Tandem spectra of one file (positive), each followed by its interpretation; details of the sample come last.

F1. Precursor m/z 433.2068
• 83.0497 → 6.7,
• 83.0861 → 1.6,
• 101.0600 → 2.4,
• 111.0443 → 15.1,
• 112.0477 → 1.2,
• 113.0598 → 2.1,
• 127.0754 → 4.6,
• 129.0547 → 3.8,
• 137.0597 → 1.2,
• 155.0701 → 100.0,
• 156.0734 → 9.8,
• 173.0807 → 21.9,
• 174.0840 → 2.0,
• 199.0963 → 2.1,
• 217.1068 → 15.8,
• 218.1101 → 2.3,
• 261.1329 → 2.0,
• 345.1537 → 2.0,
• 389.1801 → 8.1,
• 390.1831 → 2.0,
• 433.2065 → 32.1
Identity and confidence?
The ion is C20H33O10+. Likely class: Carboxylic acids and derivatives. Possibly formed in the source. Confidence 0.94. Retention 11.0 min.
Peaks: m/z 433.2065 C20H33O10+ (precursor); m/z 389.1801 C18H29O9+; m/z 217.1068 C10H17O5+; m/z 173.0807 C8H13O4+; m/z 127.0754 C7H11O2+; m/z 111.0443 C6H7O2+; m/z 83.0497 C5H7O+

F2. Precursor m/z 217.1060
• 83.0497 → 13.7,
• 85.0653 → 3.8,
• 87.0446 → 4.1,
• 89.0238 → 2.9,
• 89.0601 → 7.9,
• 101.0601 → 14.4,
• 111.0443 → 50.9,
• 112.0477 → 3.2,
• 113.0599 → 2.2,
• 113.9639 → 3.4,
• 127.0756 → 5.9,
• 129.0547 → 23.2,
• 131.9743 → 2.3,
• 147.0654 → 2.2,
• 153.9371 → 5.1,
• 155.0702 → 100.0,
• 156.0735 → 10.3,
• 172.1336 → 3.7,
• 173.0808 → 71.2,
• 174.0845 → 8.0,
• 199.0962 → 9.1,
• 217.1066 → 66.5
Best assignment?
The ion is C10H17O5+. Possibly formed in the source. Confidence 0.99. Retention 11.0 min.
Peaks: m/z 217.1066 C10H17O5+ (precursor); m/z 199.0962 C10H15O4+; m/z 173.0808 C8H13O4+; m/z 129.0547 C6H9O3+; m/z 127.0756 C7H11O2+; m/z 111.0443 C6H7O2+; m/z 101.0601 C5H9O2+; m/z 89.0601 C4H9O2+; m/z 87.0446 C4H7O2+; m/z 83.0497 C5H7O+

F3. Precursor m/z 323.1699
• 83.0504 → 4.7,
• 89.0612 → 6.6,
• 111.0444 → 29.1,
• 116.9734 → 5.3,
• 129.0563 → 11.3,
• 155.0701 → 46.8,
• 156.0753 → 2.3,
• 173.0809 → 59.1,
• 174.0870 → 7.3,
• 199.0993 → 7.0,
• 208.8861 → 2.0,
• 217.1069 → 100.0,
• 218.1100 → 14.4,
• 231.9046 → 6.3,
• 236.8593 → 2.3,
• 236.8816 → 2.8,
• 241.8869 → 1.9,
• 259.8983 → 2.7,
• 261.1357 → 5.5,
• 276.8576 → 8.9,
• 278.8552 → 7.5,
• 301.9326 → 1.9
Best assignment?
The ion is C14H27O8+. Likely class: Fatty Acyls. Confidence 0.98. Retention 11.0 min.
Peaks: m/z 261.1357 C12H21O6+; m/z 217.1069 C10H17O5+; m/z 173.0809 C8H13O4+; m/z 129.0563 C6H9O3+; m/z 111.0444 C6H7O2+; m/z 89.0612 C4H9O2+; m/z 83.0504 C5H7O+

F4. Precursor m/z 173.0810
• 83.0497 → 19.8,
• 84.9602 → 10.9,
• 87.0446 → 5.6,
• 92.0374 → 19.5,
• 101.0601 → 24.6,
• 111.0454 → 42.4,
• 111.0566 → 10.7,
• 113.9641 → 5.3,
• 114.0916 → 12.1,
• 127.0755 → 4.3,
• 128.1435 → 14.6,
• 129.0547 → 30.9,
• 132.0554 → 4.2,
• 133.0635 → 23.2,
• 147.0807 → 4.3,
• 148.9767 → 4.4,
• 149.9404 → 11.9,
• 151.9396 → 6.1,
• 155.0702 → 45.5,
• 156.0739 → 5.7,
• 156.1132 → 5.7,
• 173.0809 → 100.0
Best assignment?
The ion is C8H13O4+. Possibly formed in the source. Confidence 0.99. Retention 11.0 min.
Peaks: m/z 173.0809 C8H13O4+ (precursor); m/z 129.0547 C6H9O3+; m/z 127.0755 C7H11O2+; m/z 111.0454 C6H7O2+; m/z 101.0601 C5H9O2+; m/z 87.0446 C4H7O2+; m/z 83.0497 C5H7O+

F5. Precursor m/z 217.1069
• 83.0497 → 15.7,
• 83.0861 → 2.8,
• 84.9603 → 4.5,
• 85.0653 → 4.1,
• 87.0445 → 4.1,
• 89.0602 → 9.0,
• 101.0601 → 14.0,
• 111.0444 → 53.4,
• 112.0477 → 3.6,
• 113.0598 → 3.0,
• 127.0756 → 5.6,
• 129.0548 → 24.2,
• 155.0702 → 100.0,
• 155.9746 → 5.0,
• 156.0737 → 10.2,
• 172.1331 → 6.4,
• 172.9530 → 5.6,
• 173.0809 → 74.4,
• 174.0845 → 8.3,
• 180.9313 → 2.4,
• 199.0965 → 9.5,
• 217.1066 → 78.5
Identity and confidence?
The ion is C10H17O5+. Confidence 0.99. Retention 11.1 min.
Peaks: m/z 217.1066 C10H17O5+ (precursor); m/z 199.0965 C10H15O4+; m/z 173.0809 C8H13O4+; m/z 129.0548 C6H9O3+; m/z 127.0756 C7H11O2+; m/z 111.0444 C6H7O2+; m/z 101.0601 C5H9O2+; m/z 89.0602 C4H9O2+; m/z 87.0445 C4H7O2+; m/z 85.0653 C5H9O+; m/z 83.0497 C5H7O+

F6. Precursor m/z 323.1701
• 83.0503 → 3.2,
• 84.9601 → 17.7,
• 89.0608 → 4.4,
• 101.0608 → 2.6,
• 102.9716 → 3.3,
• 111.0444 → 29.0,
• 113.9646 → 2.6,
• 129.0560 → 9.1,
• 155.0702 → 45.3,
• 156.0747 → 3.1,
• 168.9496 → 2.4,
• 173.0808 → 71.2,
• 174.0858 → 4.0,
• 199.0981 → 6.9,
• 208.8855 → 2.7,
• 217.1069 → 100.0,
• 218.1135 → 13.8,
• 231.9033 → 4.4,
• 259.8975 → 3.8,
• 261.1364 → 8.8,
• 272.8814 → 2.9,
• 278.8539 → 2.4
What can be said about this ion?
The ion is C14H27O8+. Likely class: Fatty Acyls. Confidence 0.98. Retention 11.1 min.
Peaks: m/z 217.1069 C10H17O5+; m/z 173.0808 C8H13O4+; m/z 129.0560 C6H9O3+; m/z 111.0444 C6H7O2+; m/z 89.0608 C4H9O2+

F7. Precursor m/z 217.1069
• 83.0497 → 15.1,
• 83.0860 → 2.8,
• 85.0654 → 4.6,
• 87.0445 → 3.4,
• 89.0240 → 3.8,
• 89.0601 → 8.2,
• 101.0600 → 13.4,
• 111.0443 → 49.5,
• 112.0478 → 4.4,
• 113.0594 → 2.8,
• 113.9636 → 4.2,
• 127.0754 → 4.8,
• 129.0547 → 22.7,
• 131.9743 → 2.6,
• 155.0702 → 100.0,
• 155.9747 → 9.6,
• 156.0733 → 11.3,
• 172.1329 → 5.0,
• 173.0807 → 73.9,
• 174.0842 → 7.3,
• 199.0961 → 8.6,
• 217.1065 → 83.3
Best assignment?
The ion is C10H17O5+. Confidence 0.99. Retention 11.2 min.
Peaks: m/z 217.1065 C10H17O5+ (precursor); m/z 199.0961 C10H15O4+; m/z 173.0807 C8H13O4+; m/z 129.0547 C6H9O3+; m/z 127.0754 C7H11O2+; m/z 111.0443 C6H7O2+; m/z 101.0600 C5H9O2+; m/z 89.0601 C4H9O2+; m/z 85.0654 C5H9O+; m/z 83.0497 C5H7O+

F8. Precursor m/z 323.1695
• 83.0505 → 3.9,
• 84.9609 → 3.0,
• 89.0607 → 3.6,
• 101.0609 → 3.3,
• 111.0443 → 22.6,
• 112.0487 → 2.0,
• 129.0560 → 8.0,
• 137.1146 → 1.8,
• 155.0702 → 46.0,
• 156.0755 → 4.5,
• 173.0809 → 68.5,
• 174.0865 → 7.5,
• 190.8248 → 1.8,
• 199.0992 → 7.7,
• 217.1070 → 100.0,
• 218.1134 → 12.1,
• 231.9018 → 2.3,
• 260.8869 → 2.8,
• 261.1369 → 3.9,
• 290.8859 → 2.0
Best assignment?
The ion is C14H27O8+. Likely class: Fatty Acyls. Confidence 0.98. Retention 11.2 min.
Peaks: m/z 217.1070 C10H17O5+; m/z 173.0809 C8H13O4+; m/z 129.0560 C6H9O3+; m/z 111.0443 C6H7O2+

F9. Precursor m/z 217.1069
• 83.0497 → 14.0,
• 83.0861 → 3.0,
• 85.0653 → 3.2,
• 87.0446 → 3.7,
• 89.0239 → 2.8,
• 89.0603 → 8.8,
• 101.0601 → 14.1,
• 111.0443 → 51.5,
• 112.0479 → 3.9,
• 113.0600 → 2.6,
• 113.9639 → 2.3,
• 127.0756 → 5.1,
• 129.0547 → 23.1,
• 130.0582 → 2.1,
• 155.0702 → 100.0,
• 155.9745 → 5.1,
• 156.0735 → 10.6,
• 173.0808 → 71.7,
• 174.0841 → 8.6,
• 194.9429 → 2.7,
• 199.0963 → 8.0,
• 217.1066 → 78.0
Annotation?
The ion is C10H17O5+. Confidence 0.99. Retention 11.3 min.
Peaks: m/z 217.1066 C10H17O5+ (precursor); m/z 199.0963 C10H15O4+; m/z 173.0808 C8H13O4+; m/z 129.0547 C6H9O3+; m/z 127.0756 C7H11O2+; m/z 111.0443 C6H7O2+; m/z 101.0601 C5H9O2+; m/z 89.0603 C4H9O2+; m/z 83.0497 C5H7O+

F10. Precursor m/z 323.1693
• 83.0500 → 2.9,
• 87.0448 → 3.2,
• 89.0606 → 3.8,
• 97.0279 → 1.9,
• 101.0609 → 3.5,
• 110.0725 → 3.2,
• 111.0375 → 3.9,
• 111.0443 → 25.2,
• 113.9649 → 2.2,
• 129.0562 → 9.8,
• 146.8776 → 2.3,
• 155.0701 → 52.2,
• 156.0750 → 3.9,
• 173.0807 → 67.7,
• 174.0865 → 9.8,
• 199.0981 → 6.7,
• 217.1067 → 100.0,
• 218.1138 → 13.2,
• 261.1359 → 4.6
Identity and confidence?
The ion is C14H27O8+. Confidence 0.98. Retention 11.3 min.
Peaks: m/z 261.1359 C12H21O6+; m/z 217.1067 C10H17O5+; m/z 173.0807 C8H13O4+; m/z 129.0562 C6H9O3+; m/z 111.0443 C6H7O2+

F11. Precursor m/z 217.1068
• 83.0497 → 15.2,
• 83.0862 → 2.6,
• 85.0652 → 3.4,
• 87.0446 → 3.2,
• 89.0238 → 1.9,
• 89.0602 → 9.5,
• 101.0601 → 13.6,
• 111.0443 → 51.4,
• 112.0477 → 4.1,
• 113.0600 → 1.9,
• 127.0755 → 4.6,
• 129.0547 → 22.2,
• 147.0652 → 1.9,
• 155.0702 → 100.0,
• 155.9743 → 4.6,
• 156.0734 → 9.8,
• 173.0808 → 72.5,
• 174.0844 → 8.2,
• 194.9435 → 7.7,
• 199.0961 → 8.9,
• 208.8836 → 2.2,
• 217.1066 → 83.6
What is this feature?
The ion is C10H17O5+. Confidence 0.99. Retention 11.4 min.
Peaks: m/z 217.1066 C10H17O5+ (precursor); m/z 199.0961 C10H15O4+; m/z 173.0808 C8H13O4+; m/z 129.0547 C6H9O3+; m/z 127.0755 C7H11O2+; m/z 111.0443 C6H7O2+; m/z 101.0601 C5H9O2+; m/z 89.0602 C4H9O2+; m/z 83.0497 C5H7O+

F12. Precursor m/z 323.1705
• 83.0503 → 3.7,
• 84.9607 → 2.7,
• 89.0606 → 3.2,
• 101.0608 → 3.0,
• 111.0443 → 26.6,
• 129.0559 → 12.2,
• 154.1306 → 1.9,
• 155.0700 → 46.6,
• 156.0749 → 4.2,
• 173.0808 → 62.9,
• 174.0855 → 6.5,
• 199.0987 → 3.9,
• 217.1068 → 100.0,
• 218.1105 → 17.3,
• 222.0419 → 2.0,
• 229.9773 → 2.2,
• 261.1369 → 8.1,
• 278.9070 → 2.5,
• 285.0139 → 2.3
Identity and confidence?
The ion is C14H27O8+. Likely class: Fatty Acyls. Confidence 0.98. Retention 11.4 min.
Peaks: m/z 217.1068 C10H17O5+; m/z 173.0808 C8H13O4+; m/z 129.0559 C6H9O3+; m/z 111.0443 C6H7O2+

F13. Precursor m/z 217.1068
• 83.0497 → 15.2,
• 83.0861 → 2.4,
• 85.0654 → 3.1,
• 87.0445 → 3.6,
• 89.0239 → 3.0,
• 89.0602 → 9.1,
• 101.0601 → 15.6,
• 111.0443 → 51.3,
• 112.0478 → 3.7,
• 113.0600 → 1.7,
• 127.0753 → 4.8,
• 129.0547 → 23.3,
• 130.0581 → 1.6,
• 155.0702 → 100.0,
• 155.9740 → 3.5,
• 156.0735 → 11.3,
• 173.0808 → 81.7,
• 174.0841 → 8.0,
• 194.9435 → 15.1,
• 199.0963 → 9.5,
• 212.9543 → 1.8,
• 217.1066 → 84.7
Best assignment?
The ion is C10H17O5+. Confidence 0.99. Retention 11.5 min.
Peaks: m/z 217.1066 C10H17O5+ (precursor); m/z 199.0963 C10H15O4+; m/z 173.0808 C8H13O4+; m/z 129.0547 C6H9O3+; m/z 127.0753 C7H11O2+; m/z 111.0443 C6H7O2+; m/z 101.0601 C5H9O2+; m/z 89.0602 C4H9O2+; m/z 83.0497 C5H7O+

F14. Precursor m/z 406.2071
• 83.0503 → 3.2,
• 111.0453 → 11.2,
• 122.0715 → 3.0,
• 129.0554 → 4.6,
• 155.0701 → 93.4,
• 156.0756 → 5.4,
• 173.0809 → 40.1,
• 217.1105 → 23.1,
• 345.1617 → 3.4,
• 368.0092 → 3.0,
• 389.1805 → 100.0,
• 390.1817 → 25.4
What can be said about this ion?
The ion is C18H32NO9+. Likely class: Carboxylic acids and derivatives. Confidence 0.99. Retention 11.5 min.
Peaks: m/z 389.1805 C18H29O9+; m/z 173.0809 C8H13O4+; m/z 129.0554 C6H9O3+; m/z 111.0453 C6H7O2+

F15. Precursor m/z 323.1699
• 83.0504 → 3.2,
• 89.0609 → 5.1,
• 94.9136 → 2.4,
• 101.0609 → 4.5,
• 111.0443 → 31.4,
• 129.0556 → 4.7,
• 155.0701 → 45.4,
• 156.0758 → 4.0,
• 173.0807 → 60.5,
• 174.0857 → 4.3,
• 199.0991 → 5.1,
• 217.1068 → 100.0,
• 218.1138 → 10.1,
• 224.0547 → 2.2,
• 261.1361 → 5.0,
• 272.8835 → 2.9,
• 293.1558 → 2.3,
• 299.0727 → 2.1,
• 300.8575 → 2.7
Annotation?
The ion is C14H27O8+. Likely class: Fatty Acyls. Confidence 0.98. Retention 11.5 min.
Peaks: m/z 261.1361 C12H21O6+; m/z 217.1068 C10H17O5+; m/z 173.0807 C8H13O4+; m/z 129.0556 C6H9O3+; m/z 111.0443 C6H7O2+; m/z 101.0609 C5H9O2+; m/z 89.0609 C4H9O2+

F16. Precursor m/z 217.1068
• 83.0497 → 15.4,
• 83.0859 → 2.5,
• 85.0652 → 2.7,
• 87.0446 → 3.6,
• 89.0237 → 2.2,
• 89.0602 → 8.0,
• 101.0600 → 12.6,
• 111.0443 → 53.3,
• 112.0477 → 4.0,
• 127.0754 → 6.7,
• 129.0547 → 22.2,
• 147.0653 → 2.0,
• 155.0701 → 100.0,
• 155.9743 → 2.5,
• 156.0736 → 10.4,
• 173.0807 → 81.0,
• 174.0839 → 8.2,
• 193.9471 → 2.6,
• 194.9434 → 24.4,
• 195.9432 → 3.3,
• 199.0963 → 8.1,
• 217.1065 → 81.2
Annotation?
The ion is C10H17O5+. Confidence 0.99. Retention 11.6 min.
Peaks: m/z 217.1065 C10H17O5+ (precursor); m/z 199.0963 C10H15O4+; m/z 173.0807 C8H13O4+; m/z 129.0547 C6H9O3+; m/z 127.0754 C7H11O2+; m/z 111.0443 C6H7O2+; m/z 101.0600 C5H9O2+; m/z 89.0602 C4H9O2+; m/z 83.0497 C5H7O+

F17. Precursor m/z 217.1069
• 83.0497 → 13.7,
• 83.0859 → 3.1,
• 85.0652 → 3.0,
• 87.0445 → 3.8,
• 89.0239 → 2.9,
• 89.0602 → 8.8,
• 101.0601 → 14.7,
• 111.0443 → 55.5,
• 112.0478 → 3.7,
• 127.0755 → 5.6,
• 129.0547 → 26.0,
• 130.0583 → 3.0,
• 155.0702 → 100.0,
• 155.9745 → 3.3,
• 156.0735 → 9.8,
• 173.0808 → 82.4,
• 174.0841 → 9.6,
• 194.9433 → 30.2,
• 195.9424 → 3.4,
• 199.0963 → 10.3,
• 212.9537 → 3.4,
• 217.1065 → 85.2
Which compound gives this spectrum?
The ion is C10H17O5+. Confidence 0.99. Retention 11.6 min.
Peaks: m/z 217.1065 C10H17O5+ (precursor); m/z 199.0963 C10H15O4+; m/z 173.0808 C8H13O4+; m/z 129.0547 C6H9O3+; m/z 127.0755 C7H11O2+; m/z 111.0443 C6H7O2+; m/z 101.0601 C5H9O2+; m/z 89.0602 C4H9O2+; m/z 83.0497 C5H7O+

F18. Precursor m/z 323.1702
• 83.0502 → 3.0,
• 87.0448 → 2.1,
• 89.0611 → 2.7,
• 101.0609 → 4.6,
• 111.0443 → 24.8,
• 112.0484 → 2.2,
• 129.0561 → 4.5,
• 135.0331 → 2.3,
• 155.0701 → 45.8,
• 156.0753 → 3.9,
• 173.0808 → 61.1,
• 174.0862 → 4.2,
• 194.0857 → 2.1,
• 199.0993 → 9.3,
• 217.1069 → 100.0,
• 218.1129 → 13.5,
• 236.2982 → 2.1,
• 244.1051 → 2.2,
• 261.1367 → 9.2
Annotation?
The ion is C14H27O8+. Likely class: Fatty Acyls. Confidence 0.98. Retention 11.7 min.
Peaks: m/z 217.1069 C10H17O5+; m/z 173.0808 C8H13O4+; m/z 129.0561 C6H9O3+; m/z 111.0443 C6H7O2+; m/z 101.0609 C5H9O2+

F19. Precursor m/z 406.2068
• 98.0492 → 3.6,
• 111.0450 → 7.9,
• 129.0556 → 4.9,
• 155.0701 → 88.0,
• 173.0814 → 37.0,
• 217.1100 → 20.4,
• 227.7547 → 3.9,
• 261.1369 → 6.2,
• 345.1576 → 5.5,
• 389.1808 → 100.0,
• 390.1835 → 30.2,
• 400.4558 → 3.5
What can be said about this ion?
The ion is C18H32NO9+. Likely class: Carboxylic acids and derivatives. Confidence 0.99. Retention 11.7 min.
Peaks: m/z 389.1808 C18H29O9+; m/z 345.1576 C16H25O8+; m/z 173.0814 C8H13O4+; m/z 129.0556 C6H9O3+; m/z 111.0450 C6H7O2+

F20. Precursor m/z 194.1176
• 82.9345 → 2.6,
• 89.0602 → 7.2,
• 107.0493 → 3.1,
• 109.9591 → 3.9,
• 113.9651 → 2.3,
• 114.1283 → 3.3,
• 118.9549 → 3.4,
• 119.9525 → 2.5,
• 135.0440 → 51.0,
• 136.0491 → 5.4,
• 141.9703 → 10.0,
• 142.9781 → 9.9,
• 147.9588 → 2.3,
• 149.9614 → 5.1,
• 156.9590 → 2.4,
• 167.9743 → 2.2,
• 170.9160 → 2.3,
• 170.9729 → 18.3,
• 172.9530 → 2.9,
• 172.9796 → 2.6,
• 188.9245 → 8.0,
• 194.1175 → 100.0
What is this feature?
The ion is C11H16NO2+. Confidence 0.90. Retention 11.7 min.
Peaks: m/z 194.1175 C11H16NO2+ (precursor); m/z 135.0440 C8H7O2+; m/z 107.0493 C7H7O+

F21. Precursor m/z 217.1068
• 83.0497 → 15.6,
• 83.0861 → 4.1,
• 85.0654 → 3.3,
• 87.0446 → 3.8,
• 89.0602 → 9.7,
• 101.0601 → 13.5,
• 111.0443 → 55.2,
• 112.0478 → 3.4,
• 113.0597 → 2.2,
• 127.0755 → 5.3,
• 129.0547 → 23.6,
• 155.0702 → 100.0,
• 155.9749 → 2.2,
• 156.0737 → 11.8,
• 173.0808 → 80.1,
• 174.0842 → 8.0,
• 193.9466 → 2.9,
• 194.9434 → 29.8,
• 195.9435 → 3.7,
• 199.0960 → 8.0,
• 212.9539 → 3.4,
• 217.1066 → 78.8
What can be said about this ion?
The ion is C10H17O5+. Confidence 0.99. Retention 11.7 min.
Peaks: m/z 217.1066 C10H17O5+ (precursor); m/z 199.0960 C10H15O4+; m/z 173.0808 C8H13O4+; m/z 129.0547 C6H9O3+; m/z 127.0755 C7H11O2+; m/z 111.0443 C6H7O2+; m/z 101.0601 C5H9O2+; m/z 89.0602 C4H9O2+; m/z 83.0861 C6H11+; m/z 83.0497 C5H7O+

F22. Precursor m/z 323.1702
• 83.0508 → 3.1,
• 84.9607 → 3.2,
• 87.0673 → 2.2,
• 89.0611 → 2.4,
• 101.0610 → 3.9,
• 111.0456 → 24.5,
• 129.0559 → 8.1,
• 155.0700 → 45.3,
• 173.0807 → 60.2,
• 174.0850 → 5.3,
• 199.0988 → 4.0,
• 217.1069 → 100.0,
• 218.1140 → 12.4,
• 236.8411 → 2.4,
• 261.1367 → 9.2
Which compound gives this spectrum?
The ion is C14H27O8+. Likely class: Fatty Acyls. Confidence 0.98. Retention 11.8 min.
Peaks: m/z 217.1069 C10H17O5+; m/z 173.0807 C8H13O4+; m/z 129.0559 C6H9O3+; m/z 111.0456 C6H7O2+

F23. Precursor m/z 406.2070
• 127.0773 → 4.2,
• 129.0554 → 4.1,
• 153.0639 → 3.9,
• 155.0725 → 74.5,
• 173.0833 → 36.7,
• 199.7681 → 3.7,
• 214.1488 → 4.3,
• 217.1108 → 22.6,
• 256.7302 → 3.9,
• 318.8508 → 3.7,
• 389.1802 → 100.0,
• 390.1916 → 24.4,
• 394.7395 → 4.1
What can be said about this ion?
The ion is C18H32NO9+. Confidence 0.99. Retention 11.8 min.
Peaks: m/z 389.1802 C18H29O9+; m/z 129.0554 C6H9O3+

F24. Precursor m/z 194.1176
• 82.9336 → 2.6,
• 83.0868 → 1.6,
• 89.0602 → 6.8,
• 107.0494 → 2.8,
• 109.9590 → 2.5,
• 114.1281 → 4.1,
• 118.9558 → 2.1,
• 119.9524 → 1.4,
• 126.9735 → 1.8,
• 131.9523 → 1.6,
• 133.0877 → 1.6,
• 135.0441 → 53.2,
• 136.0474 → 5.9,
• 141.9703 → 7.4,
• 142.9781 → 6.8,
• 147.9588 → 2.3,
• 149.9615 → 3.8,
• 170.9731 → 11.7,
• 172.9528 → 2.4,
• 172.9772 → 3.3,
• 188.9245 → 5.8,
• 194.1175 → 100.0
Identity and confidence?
The ion is C11H16NO2+. Confidence 0.90. Retention 11.8 min.
Peaks: m/z 194.1175 C11H16NO2+ (precursor); m/z 135.0441 C8H7O2+; m/z 107.0494 C7H7O+

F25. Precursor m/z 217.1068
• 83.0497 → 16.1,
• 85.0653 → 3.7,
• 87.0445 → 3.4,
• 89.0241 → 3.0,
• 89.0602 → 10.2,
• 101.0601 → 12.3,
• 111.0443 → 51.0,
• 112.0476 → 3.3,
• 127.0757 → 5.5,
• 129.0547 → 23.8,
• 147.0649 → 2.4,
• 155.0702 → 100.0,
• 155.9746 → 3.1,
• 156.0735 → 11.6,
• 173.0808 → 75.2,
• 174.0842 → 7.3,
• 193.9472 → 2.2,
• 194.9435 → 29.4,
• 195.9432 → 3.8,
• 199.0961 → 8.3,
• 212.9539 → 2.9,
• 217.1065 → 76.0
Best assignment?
The ion is C10H17O5+. Confidence 0.99. Retention 11.8 min.
Peaks: m/z 217.1065 C10H17O5+ (precursor); m/z 199.0961 C10H15O4+; m/z 173.0808 C8H13O4+; m/z 129.0547 C6H9O3+; m/z 127.0757 C7H11O2+; m/z 111.0443 C6H7O2+; m/z 101.0601 C5H9O2+; m/z 89.0602 C4H9O2+; m/z 83.0497 C5H7O+

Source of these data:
Species: Homo sapiens
MS platform: Q Exactive
Preparation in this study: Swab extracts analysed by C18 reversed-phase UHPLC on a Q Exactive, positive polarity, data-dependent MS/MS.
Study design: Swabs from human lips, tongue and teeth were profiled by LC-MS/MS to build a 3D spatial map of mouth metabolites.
Method: C18 RP-UHPLC, Q Exactive, positive mode
Material: mouth swab
Data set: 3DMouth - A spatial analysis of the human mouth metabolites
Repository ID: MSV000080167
